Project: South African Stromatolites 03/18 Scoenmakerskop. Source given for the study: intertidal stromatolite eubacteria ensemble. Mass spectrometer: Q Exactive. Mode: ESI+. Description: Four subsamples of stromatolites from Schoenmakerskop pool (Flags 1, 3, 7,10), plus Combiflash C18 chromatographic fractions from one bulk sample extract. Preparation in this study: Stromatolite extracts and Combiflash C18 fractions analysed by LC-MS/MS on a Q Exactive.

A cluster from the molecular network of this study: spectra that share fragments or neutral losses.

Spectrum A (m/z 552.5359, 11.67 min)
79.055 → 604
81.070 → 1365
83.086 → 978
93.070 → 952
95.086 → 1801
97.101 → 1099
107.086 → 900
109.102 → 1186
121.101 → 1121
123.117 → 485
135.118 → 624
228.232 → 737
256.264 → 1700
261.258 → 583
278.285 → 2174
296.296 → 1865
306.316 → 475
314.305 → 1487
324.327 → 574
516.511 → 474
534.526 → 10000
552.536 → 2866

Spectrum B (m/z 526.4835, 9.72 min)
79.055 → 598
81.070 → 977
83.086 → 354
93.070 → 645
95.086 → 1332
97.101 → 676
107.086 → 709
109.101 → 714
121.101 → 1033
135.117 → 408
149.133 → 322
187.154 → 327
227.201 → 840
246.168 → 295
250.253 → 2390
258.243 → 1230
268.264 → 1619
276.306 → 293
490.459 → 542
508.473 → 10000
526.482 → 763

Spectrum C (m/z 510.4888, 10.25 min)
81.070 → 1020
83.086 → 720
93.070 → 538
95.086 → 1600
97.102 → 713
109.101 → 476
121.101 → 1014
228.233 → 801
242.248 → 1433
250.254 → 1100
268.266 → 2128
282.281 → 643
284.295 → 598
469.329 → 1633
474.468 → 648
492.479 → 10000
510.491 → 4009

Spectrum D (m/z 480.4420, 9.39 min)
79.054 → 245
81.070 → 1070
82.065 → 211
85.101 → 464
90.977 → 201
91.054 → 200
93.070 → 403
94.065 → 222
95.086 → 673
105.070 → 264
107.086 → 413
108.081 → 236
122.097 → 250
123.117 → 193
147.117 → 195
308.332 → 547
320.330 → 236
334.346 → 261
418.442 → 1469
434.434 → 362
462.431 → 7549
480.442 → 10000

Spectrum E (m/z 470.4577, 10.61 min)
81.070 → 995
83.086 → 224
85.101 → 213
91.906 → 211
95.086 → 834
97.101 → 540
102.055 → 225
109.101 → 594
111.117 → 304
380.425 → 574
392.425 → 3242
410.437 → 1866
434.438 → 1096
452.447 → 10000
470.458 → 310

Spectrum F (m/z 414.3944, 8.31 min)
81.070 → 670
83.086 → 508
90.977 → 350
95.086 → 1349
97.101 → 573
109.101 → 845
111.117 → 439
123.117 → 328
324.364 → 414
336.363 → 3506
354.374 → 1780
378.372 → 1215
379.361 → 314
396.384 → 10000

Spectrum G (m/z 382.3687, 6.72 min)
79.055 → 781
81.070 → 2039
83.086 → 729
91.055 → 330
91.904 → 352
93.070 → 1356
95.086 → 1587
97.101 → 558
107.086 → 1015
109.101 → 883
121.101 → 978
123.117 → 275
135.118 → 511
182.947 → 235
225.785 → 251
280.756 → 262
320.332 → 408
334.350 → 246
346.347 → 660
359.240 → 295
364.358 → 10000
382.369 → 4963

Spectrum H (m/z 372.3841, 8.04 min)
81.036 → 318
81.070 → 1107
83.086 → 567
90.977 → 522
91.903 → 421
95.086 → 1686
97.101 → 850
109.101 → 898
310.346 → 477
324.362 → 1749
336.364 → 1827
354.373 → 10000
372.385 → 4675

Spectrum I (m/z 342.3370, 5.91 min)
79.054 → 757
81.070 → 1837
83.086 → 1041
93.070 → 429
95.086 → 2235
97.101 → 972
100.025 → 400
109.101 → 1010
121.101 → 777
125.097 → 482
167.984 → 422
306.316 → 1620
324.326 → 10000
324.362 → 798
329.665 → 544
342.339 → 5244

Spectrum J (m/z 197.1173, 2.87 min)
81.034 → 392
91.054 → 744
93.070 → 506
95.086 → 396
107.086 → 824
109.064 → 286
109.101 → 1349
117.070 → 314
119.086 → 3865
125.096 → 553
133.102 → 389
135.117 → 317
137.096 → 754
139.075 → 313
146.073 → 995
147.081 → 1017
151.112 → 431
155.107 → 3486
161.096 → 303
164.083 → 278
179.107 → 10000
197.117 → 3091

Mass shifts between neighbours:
E = F +C4H8 (56.063)
E = J +C18H43N (273.340)
F = H +C2H2O (42.010)
H = I +C2H6 (30.047)
G = I +C3H4 (40.032)
B = G +C8H16O2 (144.115)
A = G +C11H22O (170.167)
D = G +C6H10O (98.073)
B = C +O (15.995)

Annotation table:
E: [M+H]+ of Cer 29:0;O2, C29H59NO3.
F: [M+H]+ of Cer 25:0;O2, C25H51NO3.
J: Composition C11H17O3+; not identified further.
H: Likely formula C23H49NO2 ([M+H]+, ion C23H50NO2+).
I: Likely formula C21H43NO2 ([M+H]+, ion C21H44NO2+).
G: Likely formula C24H47NO2 ([M+H]+, ion C24H48NO2+). Likely class: Fatty Acyls.
B: Composition C32H64NO4+; not identified further.
A: Likely formula C35H69NO3 ([M+H]+, ion C35H70NO3+). Likely class: Sphingolipids.
D: Likely formula C30H57NO3 ([M+H]+, ion C30H58NO3+).
C: Composition C32H64NO3+; not identified further.
